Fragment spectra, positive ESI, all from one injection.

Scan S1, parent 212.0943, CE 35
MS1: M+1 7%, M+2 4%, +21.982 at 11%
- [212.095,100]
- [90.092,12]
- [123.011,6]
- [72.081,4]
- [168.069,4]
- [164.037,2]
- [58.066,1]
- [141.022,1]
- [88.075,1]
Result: The ion is C7H18NO4S+. Class: Organic sulfonic acids and derivatives. Estimated probability 1.00. tR 0.1 min.
Peak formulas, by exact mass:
m/z 58.066 C3H8N+
m/z 72.081 C4H10N+
m/z 88.075 C4H10NO+
m/z 90.092 C4H12NO+
m/z 123.011 C3H7O3S+
m/z 141.022 C3H9O4S+
m/z 164.037 C5H10NO3S+
m/z 168.069 C5H14NO3S+
m/z 212.095 precursor

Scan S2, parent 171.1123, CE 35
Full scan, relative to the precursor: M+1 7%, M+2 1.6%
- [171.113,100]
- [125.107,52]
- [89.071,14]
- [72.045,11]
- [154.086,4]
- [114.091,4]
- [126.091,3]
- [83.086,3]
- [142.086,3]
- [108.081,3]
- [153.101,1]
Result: The ion is C8H15N2O2+. Estimated probability 0.99. tR 0.1 min.
Peak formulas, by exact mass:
m/z 72.045 C3H6NO+
m/z 83.086 C6H11+
m/z 89.071 C3H9N2O+
m/z 108.081 C7H10N+
m/z 114.091 C6H12NO+
m/z 125.107 C7H13N2+
m/z 126.091 C7H12NO+
m/z 142.086 C7H12NO2+
m/z 154.086 C8H12NO2+
m/z 171.113 precursor

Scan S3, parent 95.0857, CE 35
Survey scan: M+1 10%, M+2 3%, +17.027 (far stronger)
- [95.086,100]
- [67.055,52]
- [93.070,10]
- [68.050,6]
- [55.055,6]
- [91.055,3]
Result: The ion is C7H11+. Estimated probability 0.99. tR 0.1 min.
Peak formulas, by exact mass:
m/z 55.055 C4H7+
m/z 67.055 C5H7+
m/z 95.086 precursor

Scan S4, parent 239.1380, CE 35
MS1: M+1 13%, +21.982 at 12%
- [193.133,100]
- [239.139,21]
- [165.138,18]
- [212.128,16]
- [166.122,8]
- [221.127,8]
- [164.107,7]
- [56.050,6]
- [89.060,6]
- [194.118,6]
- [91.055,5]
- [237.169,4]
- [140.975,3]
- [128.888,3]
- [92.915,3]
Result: The ion is C12H19N2O3+. Class: Carboxylic acids and derivatives. Estimated probability 0.98. tR 0.2 min.
Structure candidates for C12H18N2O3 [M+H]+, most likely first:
0.04 O=C(O)C1C2CNCC(C2)C2CCCC(=O)N21
0.04 2-amino-6-(2-formyl-5-methylpyrrol-1-yl)hexanoic acid, Cc1ccc(C=O)n1CCCCC(N)C(=O)O (in silico)
0.03 O=C(O)C1CC2(CN1)CC1(CCCC1)NC2=O
0.89 other
Peak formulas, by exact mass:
m/z 56.050 C3H6N+
m/z 91.055 C7H7+
m/z 164.107 C10H14NO+
m/z 165.138 C10H17N2+
m/z 166.122 C10H16NO+
m/z 193.133 C11H17N2O+
m/z 194.118 C11H16NO2+
m/z 212.128 C11H18NO3+
m/z 239.139 precursor

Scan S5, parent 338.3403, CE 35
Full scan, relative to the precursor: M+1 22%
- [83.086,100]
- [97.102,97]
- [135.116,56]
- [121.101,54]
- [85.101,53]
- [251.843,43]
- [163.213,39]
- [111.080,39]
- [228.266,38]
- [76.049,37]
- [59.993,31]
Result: The ion is C22H44NO+. Estimated probability 0.99. tR 0.2 min.
Peak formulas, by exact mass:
m/z 83.086 C6H11+
m/z 85.101 C6H13+
m/z 97.102 C7H13+
m/z 111.080 C7H11O+
m/z 121.101 C9H13+
m/z 135.116 C10H15+

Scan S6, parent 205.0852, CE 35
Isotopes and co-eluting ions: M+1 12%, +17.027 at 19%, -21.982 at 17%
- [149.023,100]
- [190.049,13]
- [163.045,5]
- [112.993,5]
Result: The ion is C12H13O3+. Estimated probability 0.92. tR 0.4 min.
Structure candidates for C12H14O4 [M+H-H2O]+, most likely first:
0.27 Diethyl phthalate, CCOC(=O)c1ccccc1C(=O)OCC
0.73 other
Peak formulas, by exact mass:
m/z 149.023 C8H5O3+

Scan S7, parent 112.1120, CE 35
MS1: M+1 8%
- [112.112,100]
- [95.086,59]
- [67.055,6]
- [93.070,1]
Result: The ion is C7H14N+. Estimated probability 1.00. tR 0.4 min.
Peak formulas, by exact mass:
m/z 67.055 C5H7+
m/z 95.086 C7H11+
m/z 112.112 precursor

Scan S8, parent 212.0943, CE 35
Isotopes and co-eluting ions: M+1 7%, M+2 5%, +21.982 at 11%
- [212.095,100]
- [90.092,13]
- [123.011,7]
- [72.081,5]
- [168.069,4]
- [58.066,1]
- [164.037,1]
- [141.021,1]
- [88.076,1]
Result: The ion is C7H18NO4S+. Estimated probability 1.00. tR 0.5 min.
Peak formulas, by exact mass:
m/z 58.066 C3H8N+
m/z 72.081 C4H10N+
m/z 88.076 C4H10NO+
m/z 90.092 C4H12NO+
m/z 123.011 C3H7O3S+
m/z 141.021 C3H9O4S+
m/z 164.037 C5H10NO3S+
m/z 168.069 C5H14NO3S+
m/z 212.095 precursor

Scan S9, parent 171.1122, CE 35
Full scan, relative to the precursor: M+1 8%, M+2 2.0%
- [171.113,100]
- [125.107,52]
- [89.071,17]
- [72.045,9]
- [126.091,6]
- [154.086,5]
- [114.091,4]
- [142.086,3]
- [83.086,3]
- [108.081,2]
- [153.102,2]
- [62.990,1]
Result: The ion is C8H15N2O2+. Estimated probability 0.99. tR 0.5 min.
Peak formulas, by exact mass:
m/z 72.045 C3H6NO+
m/z 83.086 C6H11+
m/z 89.071 C3H9N2O+
m/z 114.091 C6H12NO+
m/z 125.107 C7H13N2+
m/z 126.091 C7H12NO+
m/z 142.086 C7H12NO2+
m/z 154.086 C8H12NO2+
m/z 171.113 precursor

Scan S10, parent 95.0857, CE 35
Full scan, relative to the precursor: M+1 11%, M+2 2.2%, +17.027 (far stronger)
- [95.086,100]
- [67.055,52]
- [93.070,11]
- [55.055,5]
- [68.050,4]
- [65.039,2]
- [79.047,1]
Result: The ion is C7H11+. Estimated probability 1.00. tR 0.5 min.
Peak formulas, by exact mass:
m/z 55.055 C4H7+
m/z 67.055 C5H7+
m/z 95.086 precursor

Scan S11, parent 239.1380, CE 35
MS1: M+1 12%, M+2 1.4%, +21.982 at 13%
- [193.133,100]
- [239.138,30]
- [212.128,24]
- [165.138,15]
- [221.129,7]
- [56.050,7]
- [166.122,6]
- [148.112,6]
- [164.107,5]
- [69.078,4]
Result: The ion is C12H19N2O3+. Class: Carboxylic acids and derivatives. Estimated probability 0.98. tR 0.6 min.
Structure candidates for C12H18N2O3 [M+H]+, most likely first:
0.04 O=C(O)C1C2CNCC(C2)C2CCCC(=O)N21
0.04 2-amino-6-(2-formyl-5-methylpyrrol-1-yl)hexanoic acid, Cc1ccc(C=O)n1CCCCC(N)C(=O)O (in silico)
0.03 O=C(O)C1CC2(CN1)CC1(CCCC1)NC2=O
0.89 other
Peak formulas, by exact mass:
m/z 56.050 C3H6N+
m/z 148.112 C10H14N+
m/z 164.107 C10H14NO+
m/z 165.138 C10H17N2+
m/z 166.122 C10H16NO+
m/z 193.133 C11H17N2O+
m/z 212.128 C11H18NO3+
m/z 221.129 C12H17N2O2+
m/z 239.138 precursor

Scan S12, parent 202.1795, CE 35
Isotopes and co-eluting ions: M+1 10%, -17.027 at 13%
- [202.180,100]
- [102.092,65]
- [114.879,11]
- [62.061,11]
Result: The ion is C11H24NO2+. Estimated probability 0.98. tR 0.6 min.
Structure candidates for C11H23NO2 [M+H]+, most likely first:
0.35 4-Hydroxy-1-(2-hydroxyethyl)-2,2,6,6-tetramethylpiperidine, CC1(C)CC(O)CC(C)(C)N1CCO
0.65 other
Peak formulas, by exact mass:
m/z 62.061 C2H8NO+
m/z 102.092 C5H12NO+
m/z 202.180 precursor

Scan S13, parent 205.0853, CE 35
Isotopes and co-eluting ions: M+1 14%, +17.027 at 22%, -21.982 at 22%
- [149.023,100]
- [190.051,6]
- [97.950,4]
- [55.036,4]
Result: The ion is C12H13O3+. Estimated probability 0.92. tR 0.8 min.
Structure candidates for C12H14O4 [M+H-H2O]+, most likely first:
0.27 Diethyl phthalate, CCOC(=O)c1ccccc1C(=O)OCC
0.73 other
Peak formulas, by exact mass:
m/z 149.023 C8H5O3+

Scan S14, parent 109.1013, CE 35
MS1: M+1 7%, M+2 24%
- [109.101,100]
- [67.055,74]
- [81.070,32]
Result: The ion is C8H13+. Estimated probability 1.00. tR 0.8 min.
Peak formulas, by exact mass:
m/z 67.055 C5H7+
m/z 81.070 C6H9+
m/z 109.101 precursor

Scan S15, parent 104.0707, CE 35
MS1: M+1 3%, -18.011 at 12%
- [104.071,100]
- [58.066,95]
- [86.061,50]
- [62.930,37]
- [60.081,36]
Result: Ion C4H10NO2+, likely [M+H]+ of C4H9NO2; structure open. Class: Carboxylic acids and derivatives. Estimated probability 0.97. tR 0.8 min.
Structure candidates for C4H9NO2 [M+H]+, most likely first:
0.23 3-aminoisobutanoic acid, CC(CN)C(=O)O
0.77 other
Peak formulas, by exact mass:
m/z 58.066 C3H8N+
m/z 60.081 C3H10N+
m/z 86.061 C4H8NO+
m/z 104.071 precursor

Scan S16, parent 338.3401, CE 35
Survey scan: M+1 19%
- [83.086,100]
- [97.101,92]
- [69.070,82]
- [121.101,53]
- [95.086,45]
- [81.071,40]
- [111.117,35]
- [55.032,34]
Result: The ion is C22H44NO+. Class: Fatty Acyls. Estimated probability 1.00. tR 1.0 min.
Peak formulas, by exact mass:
m/z 69.070 C5H9+
m/z 81.071 C6H9+
m/z 83.086 C6H11+
m/z 95.086 C7H11+
m/z 97.101 C7H13+
m/z 111.117 C8H15+
m/z 121.101 C9H13+

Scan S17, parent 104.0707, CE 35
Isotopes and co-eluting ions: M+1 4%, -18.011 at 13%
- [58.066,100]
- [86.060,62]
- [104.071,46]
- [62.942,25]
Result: The ion is C4H10NO2+. Estimated probability 0.96. tR 1.2 min.
Structure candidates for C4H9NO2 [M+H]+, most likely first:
0.16 azetidin-1-ylmethanediol, OC(O)N1CCC1
0.03 N-(2-hydroxypropan-2-yl)formamide, CC(C)(O)NC=O
0.81 other
Peak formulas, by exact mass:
m/z 58.066 C3H8N+
m/z 86.060 C4H8NO+
m/z 104.071 precursor

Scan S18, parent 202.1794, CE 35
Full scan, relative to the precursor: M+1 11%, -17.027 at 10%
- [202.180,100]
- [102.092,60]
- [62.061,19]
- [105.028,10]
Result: The ion is C11H24NO2+. Estimated probability 0.98. tR 1.5 min.
Structure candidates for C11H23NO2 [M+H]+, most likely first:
0.46 4-Hydroxy-1-(2-hydroxyethyl)-2,2,6,6-tetramethylpiperidine, CC1(C)CC(O)CC(C)(C)N1CCO
0.54 other
Peak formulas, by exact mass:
m/z 62.061 C2H8NO+
m/z 102.092 C5H12NO+
m/z 202.180 precursor

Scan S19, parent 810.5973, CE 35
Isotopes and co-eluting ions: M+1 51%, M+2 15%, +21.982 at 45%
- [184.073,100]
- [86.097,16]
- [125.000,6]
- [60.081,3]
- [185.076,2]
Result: Level 3: PC 38:4 | C46H84NO8P | [M+H]+. tR 1.7 min.
Peak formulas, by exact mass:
m/z 86.097 C5H12N+
m/z 125.000 C2H6O4P+
m/z 184.073 C5H15NO4P+

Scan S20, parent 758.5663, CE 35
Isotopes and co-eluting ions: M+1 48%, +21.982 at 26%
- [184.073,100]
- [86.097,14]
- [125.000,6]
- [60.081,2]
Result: PC 34:2, C42H80NO8P, [M+H]+; phosphatidylcholine by its class-specific fragments. tR 1.7 min.
Peak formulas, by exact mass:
m/z 86.097 C5H12N+
m/z 125.000 C2H6O4P+
m/z 184.073 C5H15NO4P+

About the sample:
Species: Mus musculus
Instrument: Thermo Q Exactive Orbitrap
Study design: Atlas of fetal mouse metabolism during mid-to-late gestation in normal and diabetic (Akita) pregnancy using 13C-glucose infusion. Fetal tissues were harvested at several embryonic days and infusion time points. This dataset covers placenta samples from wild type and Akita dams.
Material: placenta
Method: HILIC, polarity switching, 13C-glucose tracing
Genotype: Akita (diabetic dam)
This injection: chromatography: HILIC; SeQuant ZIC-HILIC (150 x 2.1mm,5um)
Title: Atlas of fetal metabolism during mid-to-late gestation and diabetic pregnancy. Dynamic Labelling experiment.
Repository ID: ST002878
